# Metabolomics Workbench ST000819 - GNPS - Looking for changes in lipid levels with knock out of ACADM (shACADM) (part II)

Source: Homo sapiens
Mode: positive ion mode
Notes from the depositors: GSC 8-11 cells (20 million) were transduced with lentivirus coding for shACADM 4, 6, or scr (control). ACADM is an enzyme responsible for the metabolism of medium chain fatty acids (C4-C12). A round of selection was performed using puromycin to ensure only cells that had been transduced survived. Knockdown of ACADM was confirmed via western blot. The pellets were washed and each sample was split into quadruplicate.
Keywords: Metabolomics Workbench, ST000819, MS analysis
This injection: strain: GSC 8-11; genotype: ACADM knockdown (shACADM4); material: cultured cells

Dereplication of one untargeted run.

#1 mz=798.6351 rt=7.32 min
strong (>30%): 657.5710 798.6281 [C46H89NO7P+ (precursor)]
medium (5-30%): 184.0731 [C5H15NO4P+]
weak (<5%): 655.5630 [C43H75O4+] 656.5691 796.0687
Annotation?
Level 3: PC O-38:3 | C46H88NO7P | [M+H]+.

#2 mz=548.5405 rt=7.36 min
strong (>30%): 264.2679 [C18H34N+] 548.5388 [C36H70NO2+ (precursor)]
medium (5-30%): 252.2672 [C17H34N+] 282.2777 [C18H36NO+] 530.5281 [C36H68NO+ (H2O lost)]
weak (<5%): 518.5286 [C35H68NO+ (CH2O lost)]
What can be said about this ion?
Composition C36H70NO2+; not identified further. Class: Sphingolipids. Confidence 1.00.

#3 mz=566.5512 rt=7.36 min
strong (>30%): 264.2670 [C18H34N+] 282.2787 [C18H36NO+] 530.5276 [C36H68NO+ (2 H2O lost)] 548.5367 [C36H70NO2+ (H2O lost)]
medium (5-30%): 252.2681 [C17H34N+] 284.2935 [C18H38NO+] 518.5288 [C35H68NO+ (CH4O2 lost)] 566.5472 [C36H72NO3+ (precursor)]
Best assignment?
Level 3: Cer 18:1;O2/18:0 | C36H71NO3 | [M+H]+.

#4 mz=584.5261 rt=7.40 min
strong (>30%): 311.2575 [C19H35O3+] 313.2729 [C19H37O3+] 549.4856 [C35H65O4+ (H2O + NH3 lost)] 584.5234 [C35H70NO5+ (precursor)]
medium (5-30%): 285.2415 [C17H33O3+] 339.2892 [C21H39O3+] 567.4974 [C35H67O5+ (NH3 lost)]
Best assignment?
[M+NH4]+ of DG 32:1, C35H66O5 (rule-based lipid annotation).

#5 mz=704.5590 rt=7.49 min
strong (>30%): 313.2735 [C19H37O3+] 392.2929 [C20H43NO4P+] 563.5397 [C37H71O3+] 704.5570 [C39H79NO7P+ (precursor)]
medium (5-30%): 294.3158 [C20H40N+] 307.2998 [C21H39O+] 341.3060 [C21H41O3+] 436.2821 [C21H43NO6P+] 686.5468 [C39H77NO6P+ (H2O lost)]
weak (<5%): 364.2606
What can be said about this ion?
Likely formula C39H78NO7P ([M+H]+, ion C39H79NO7P+). Class: Glycerophospholipids. Confidence 1.00.

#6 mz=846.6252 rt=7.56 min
strong (>30%): 661.6107 [C43H81O4+] 846.6208 [C46H89NO10P+ (precursor)]
medium (5-30%): 788.6252
weak (<5%): 184.0719 787.5569
Best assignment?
Fragments are those of a phosphatidylserine. Mass fits PS 40:1, C46H88NO10P, as [M+H]+.

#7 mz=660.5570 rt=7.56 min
strong (>30%): 625.5175 [C41H69O4+ (H2O + NH3 lost)] 643.5314 [C41H71O5+ (NH3 lost)] 660.5569 [C41H74NO5+ (precursor)]
medium (5-30%): 287.2358 [C20H31O+] 313.2710 339.2906 [C21H39O3+] 361.2720 [C23H37O3+] 387.2900 [C25H39O3+]
weak (<5%): 203.1777 265.2539 [C18H33O+] 269.2272 [C20H29+] 295.2457
Identity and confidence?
Level 3: DG 38:5 | C41H70O5 | [M+NH4]+.

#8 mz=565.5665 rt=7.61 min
strong (>30%): 565.5659 [C36H73N2O2+ (precursor)]
medium (5-30%): 281.2952 [C18H37N2+] 282.2792 [C18H36NO+] 299.3062 [C18H39N2O+] 309.3267 [C20H41N2+] 310.3110 [C20H40NO+] 327.3375 [C20H43N2O+]
weak (<5%): 547.5558 [C36H71N2O+ (H2O lost)]
What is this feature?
Composition C36H73N2O2+; not identified further. Class: Fatty Acyls. Confidence 1.00.

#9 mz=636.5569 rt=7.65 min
strong (>30%): 601.5177 [C39H69O4+ (H2O + NH3 lost)] 619.5266 [C39H71O5+ (NH3 lost)] 636.5545 [C39H74NO5+ (precursor)]
medium (5-30%): 289.2518 [C20H33O+] 313.2734 [C19H37O3+] 337.2717 [C21H37O3+] 339.2885 [C21H39O3+] 363.2890 [C23H39O3+]
weak (<5%): 365.3033
Best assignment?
Level 3: DG 36:3 | C39H70O5 | [M+NH4]+.

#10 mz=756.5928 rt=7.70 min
strong (>30%): 756.5878 [C43H83NO7P+ (precursor)]
medium (5-30%): 364.2601 [C18H39NO4P+] 365.3048 [C23H41O3+] 367.3202 [C23H43O3+] 392.2914 [C20H43NO4P+] 393.3360 [C25H45O3+] 615.5687 [C41H75O3+]
weak (<5%): 311.2576 [C19H35O3+] 313.2731 [C19H37O3+] 339.2878 [C21H39O3+] 390.2776 444.3224 [C24H47NO4P+] 516.3492 738.5815 [C43H81NO6P+ (H2O lost)]
What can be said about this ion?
[M+H]+ of PE O-38:3, C43H82NO7P. Confidence 0.96.

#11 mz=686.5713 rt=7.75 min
strong (>30%): 686.5778 [C43H76NO5+ (precursor)]
medium (5-30%): 313.2719 [C19H37O3+] 339.2876 [C21H39O3+] 413.3057 [C27H41O3+] 651.5345 [C43H71O4+ (H2O + NH3 lost)] 669.5472 [C43H73O5+ (NH3 lost)]
weak (<5%): 145.1023 215.1892 241.1968 295.2403 [C22H31+] 321.2552 387.2896 [C25H39O3+] 395.2960 556.4964 [C33H66NO5+]
Identity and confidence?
Fragments are those of a diacylglycerol. Mass fits DG 40:6, C43H72O5, as [M+NH4]+.

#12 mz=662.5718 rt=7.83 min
strong (>30%): 313.2735 [C19H37O3+] 627.5316 [C41H71O4+ (H2O + NH3 lost)] 645.5403 662.5699 [C41H76NO5+ (precursor)]
medium (5-30%): 315.2681 [C22H35O+] 339.2887 [C21H39O3+] 363.2891 [C23H39O3+] 389.3031 [C25H41O3+]
weak (<5%): 289.2506 297.2574 [C22H33+]
Best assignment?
DG 16:0_22:4, C41H72O5, [M+NH4]+; diacylglycerol by its class-specific fragments.
